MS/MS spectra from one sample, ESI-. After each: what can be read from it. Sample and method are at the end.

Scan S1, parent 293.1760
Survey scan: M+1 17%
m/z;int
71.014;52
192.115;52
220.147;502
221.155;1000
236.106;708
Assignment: No confident match or formula. It comes off at 5.7 min. Collision energy 77.

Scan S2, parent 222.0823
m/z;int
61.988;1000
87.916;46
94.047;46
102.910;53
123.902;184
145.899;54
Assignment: Unknown. It comes off at 5.7 min. Collision energy 77.

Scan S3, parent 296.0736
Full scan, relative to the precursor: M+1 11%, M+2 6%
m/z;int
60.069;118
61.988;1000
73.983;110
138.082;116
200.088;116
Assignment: Unassigned. It comes off at 5.8 min. Collision energy 77.

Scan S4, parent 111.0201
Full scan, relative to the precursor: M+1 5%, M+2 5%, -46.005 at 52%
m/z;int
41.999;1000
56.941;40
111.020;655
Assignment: Ion formula C4H3N2O2-; adduct and structure open. Estimated probability 1.00. It comes off at 5.8 min. Collision energy 77.
Assigned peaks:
41.999 CNO- (C3H3NO lost)
111.020 C4H3N2O2- precursor

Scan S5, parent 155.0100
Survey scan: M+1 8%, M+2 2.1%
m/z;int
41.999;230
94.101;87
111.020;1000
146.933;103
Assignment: Ion C5H3N2O4-, likely [M-H]- of C5H4N2O4; structure open. Estimated probability 0.99. It comes off at 5.8 min. Collision energy 77.
Structure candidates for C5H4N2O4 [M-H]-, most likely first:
Orotic acid, O=C(O)c1cc(O)nc(O)n1: 0.36
other: 0.64
Assigned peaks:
41.999 CNO-
111.020 C4H3N2O2- (CO2 lost)

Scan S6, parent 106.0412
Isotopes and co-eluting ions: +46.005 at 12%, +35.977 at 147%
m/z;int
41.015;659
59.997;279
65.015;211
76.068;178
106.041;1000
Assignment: Ion C5H4N3-, likely [M-H]- of C5H5N3; structure open. Estimated probability 0.94. It comes off at 5.8 min. Collision energy 77.
Assigned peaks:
65.015 C3HN2- (C2H3N lost)
106.041 C5H4N3- precursor

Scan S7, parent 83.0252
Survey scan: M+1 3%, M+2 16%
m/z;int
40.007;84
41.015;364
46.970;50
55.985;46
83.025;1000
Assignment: Ion formula C3H3N2O-; adduct and structure open. Estimated probability 1.00. It comes off at 5.8 min. Collision energy 77.
Structure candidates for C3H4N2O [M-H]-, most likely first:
1,3-Dihydroimidazol-2-one, O=c1[nH]cc[nH]1: 0.11
other: 0.89

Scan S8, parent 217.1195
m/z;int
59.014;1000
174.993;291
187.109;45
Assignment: Ion formula C9H17N2O4-; adduct and structure open. Estimated probability 0.99. It comes off at 5.9 min. Collision energy 77.
Assigned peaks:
59.014 C2H3O2-
187.109 C8H15N2O3- (CH2O lost)

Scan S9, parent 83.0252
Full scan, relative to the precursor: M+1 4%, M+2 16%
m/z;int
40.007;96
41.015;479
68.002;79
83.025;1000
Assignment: Ion C3H3N2O-, likely [M-H]- of C3H4N2O; structure open. Estimated probability 0.99. It comes off at 5.9 min. Collision energy 77.
Structure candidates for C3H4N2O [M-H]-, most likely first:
N-cyanoacetamide, CC(=O)NC#N: 0.43
other: 0.57
Assigned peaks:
68.002 C2N2O-•
83.025 C3H3N2O- precursor

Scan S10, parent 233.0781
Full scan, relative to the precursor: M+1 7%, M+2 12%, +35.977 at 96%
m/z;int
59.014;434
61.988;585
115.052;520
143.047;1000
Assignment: Ion formula C8H13N2O6-; adduct and structure open. Estimated probability 0.99. It comes off at 5.9 min. Collision energy 77.
Assigned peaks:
59.014 C2H3O2-
115.052 C4H7N2O2-
143.047 C5H7N2O3- (C3H6O3 lost)

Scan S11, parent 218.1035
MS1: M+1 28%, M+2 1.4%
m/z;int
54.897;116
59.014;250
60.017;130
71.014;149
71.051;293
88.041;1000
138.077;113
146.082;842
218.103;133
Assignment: Putatively pantothenic acid (C9H17NO5, [M-H]-): CC(C)(CO)C(O)C(=O)NCCC(=O)O. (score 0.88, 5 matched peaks). It comes off at 5.9 min. Collision energy 77.
Assigned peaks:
59.014 C2H3O2- acetate or sugar cross-ring ion
71.014 C3H3O2-
71.051 C4H7O- (piece *C(C)(C)CO)
88.041 C3H6NO2-
146.082 C6H12NO3- (piece *NC(=O)C(O)C(C)(C)CO)
218.103 C9H16NO5- precursor

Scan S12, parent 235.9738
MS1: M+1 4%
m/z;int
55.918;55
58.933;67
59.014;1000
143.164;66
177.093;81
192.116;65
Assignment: Unknown. It comes off at 5.9 min. Collision energy 77.

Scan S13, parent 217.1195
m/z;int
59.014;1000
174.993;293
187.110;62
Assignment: Ion formula C9H17N2O4-; adduct and structure open. Estimated probability 0.99. It comes off at 5.9 min. Collision energy 77.
Assigned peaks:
59.014 C2H3O2-
187.110 C8H15N2O3- (CH2O lost)

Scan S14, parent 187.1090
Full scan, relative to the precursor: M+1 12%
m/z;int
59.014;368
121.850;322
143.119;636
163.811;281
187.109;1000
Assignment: Ion C8H15N2O3-, likely [M-H]- of C8H16N2O3; structure open. Estimated probability 0.93. It comes off at 5.9 min. Collision energy 77.
Assigned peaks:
59.014 C2H3O2-
143.119 C7H15N2O- (CO2 lost)
187.109 C8H15N2O3- precursor

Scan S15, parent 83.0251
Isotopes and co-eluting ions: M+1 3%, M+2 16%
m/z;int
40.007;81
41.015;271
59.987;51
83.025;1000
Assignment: Ion formula C3H3N2O-; adduct and structure open. Estimated probability 1.00. It comes off at 6.0 min. Collision energy 77.
Structure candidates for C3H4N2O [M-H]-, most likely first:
1,3-Dihydroimidazol-2-one, O=c1[nH]cc[nH]1: 0.11
Cyanoacetamide, N#CCC(N)=O: 0.03
other: 0.86

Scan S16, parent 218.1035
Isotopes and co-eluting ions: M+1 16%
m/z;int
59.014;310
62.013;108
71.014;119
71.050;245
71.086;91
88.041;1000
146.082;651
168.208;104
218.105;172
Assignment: Putatively pantothenic acid (C9H17NO5, [M-H]-): CC(C)(CO)C(O)C(=O)NCCC(=O)O. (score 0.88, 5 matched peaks). It comes off at 6.0 min. Collision energy 77.
Assigned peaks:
59.014 C2H3O2- acetate or sugar cross-ring ion
71.014 C3H3O2-
71.050 C4H7O- (piece *C(C)(C)CO)
88.041 C3H6NO2-
146.082 C6H12NO3- (piece *NC(=O)C(O)C(C)(C)CO)
218.105 C9H16NO5- precursor

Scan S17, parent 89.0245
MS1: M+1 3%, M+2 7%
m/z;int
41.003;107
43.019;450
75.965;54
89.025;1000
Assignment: Ion formula C3H5O3-; adduct and structure open. Estimated probability 1.00. It comes off at 6.0 min. Collision energy 77.
Assigned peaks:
41.003 C2HO- (CH4O2 lost)
43.019 C2H3O- (CH2O2 lost)
89.025 C3H5O3- precursor

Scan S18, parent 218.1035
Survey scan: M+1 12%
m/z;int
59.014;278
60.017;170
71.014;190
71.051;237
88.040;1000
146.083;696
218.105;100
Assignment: [M-H]- of pantothenic acid (C9H17NO5); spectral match. CC(C)(CO)C(O)C(=O)NCCC(=O)O. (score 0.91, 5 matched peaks). It comes off at 6.0 min. Collision energy 77.
Assigned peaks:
59.014 C2H3O2- acetate or sugar cross-ring ion
71.014 C3H3O2-
71.051 C4H7O- (piece *C(C)(C)CO)
88.040 C3H6NO2-
146.083 C6H12NO3- (piece *NC(=O)C(O)C(C)(C)CO)
218.105 C9H16NO5- precursor

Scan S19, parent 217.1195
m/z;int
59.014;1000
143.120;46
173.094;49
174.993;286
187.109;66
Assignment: Ion formula C9H17N2O4-; adduct and structure open. Estimated probability 0.99. It comes off at 6.0 min. Collision energy 77.
Assigned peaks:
59.014 C2H3O2-
143.120 C7H15N2O- (C2H2O3 lost)
173.094 C7H13N2O3- (C2H4O lost)
187.109 C8H15N2O3- (CH2O lost)

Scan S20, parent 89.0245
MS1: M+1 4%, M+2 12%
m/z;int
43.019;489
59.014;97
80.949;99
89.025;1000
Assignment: Ion formula C3H5O3-; adduct and structure open. Estimated probability 1.00. It comes off at 6.1 min. Collision energy 77.
Assigned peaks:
43.019 C2H3O- (CH2O2 lost)
59.014 C2H3O2- (CH2O lost)
89.025 C3H5O3- precursor

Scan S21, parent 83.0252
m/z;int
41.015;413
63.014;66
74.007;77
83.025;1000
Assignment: Ion formula C3H3N2O-; adduct and structure open. Estimated probability 1.00. It comes off at 6.1 min. Collision energy 77.
Structure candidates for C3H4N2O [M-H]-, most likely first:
1,3-Dihydroimidazol-2-one, O=c1[nH]cc[nH]1: 0.19
Cyanoacetamide, N#CCC(N)=O: 0.04
other: 0.77

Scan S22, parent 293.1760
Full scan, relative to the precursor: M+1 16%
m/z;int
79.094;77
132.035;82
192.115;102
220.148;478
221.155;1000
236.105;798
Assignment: Not annotated. It comes off at 6.1 min. Collision energy 77.

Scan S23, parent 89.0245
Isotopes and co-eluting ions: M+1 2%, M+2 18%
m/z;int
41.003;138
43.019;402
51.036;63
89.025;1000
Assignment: Ion formula C3H5O3-; adduct and structure open. Estimated probability 1.00. It comes off at 6.2 min. Collision energy 77.
Assigned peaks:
41.003 C2HO- (CH4O2 lost)
43.019 C2H3O- (CH2O2 lost)
89.025 C3H5O3- precursor

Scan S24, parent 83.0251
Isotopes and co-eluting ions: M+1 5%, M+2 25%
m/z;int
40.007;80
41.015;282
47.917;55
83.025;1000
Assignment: Ion formula C3H3N2O-; adduct and structure open. Estimated probability 1.00. It comes off at 6.2 min. Collision energy 77.
Structure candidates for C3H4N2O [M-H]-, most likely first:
1,3-Dihydroimidazol-2-one, O=c1[nH]cc[nH]1: 0.19
Cyanoacetamide, N#CCC(N)=O: 0.03
other: 0.78

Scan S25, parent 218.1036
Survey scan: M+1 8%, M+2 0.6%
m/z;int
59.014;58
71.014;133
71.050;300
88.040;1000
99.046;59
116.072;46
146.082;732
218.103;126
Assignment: Putatively pantothenic acid (C9H17NO5, [M-H]-): N(CCC(=O)O)C(=O)C(O)C(C)(C)CO. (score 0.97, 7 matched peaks). It comes off at 6.2 min. Collision energy 77.
Assigned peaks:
59.014 C2H3O2- acetate or sugar cross-ring ion
71.014 C3H3O2-
71.050 C4H7O- (piece *C(C)(C)CO)
88.040 C3H6NO2-
99.046 C5H7O2-
116.072 C5H10NO2-
146.082 C6H12NO3- (piece *NC(=O)C(O)C(C)(C)CO)
218.103 C9H16NO5- precursor

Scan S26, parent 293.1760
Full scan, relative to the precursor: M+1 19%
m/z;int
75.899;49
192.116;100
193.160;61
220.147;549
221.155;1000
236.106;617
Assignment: Level 4: C17H25O4-. It comes off at 6.3 min. Collision energy 77.
Assigned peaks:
193.160 C13H21O-
220.147 C14H20O2-•
221.155 C14H21O2- (C3H4O2 lost)
236.106 C13H16O4-•

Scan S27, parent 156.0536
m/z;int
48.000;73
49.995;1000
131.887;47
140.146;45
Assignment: Unknown. It comes off at 6.3 min. Collision energy 77.

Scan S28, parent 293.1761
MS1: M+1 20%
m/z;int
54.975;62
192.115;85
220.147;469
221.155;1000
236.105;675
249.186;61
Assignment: Precursor ion composition C17H25O4-; no structure assigned. It comes off at 6.3 min. Collision energy 77.
Assigned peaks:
220.147 C14H20O2-•
221.155 C14H21O2- (C3H4O2 lost)
236.105 C13H16O4-•
249.186 C16H25O2- (CO2 lost)

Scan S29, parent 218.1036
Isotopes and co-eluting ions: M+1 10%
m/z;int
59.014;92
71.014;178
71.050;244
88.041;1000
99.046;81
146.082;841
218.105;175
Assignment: [M-H]-, C9H17NO5, CC(C)(CO)C(O)C(=O)NCCC(=O)O, pantothenic acid [level 2]. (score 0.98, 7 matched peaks). It comes off at 6.3 min. Collision energy 77.
Assigned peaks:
59.014 C2H3O2- acetate or sugar cross-ring ion
71.014 C3H3O2-
71.050 C4H7O- (piece *C(C)(C)CO)
88.041 C3H6NO2-
99.046 C5H7O2-
146.082 C6H12NO3- (piece *NC(=O)C(O)C(C)(C)CO)
218.105 C9H16NO5- precursor

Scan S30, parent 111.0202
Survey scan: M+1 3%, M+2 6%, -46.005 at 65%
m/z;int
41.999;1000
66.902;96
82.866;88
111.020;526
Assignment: Ion formula C4H3N2O2-; adduct and structure open. Estimated probability 1.00. It comes off at 6.3 min. Collision energy 77.
Assigned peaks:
41.999 CNO- (C3H3NO lost)
111.020 C4H3N2O2- precursor

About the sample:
Source: Escherichia coli
Instrument: Thermo Orbitrap Exploris 240
Sample metadata: strain: clinical isolate; dose: 4x MIC; material: bacterial cell pellet; time: 0 h
Dataset: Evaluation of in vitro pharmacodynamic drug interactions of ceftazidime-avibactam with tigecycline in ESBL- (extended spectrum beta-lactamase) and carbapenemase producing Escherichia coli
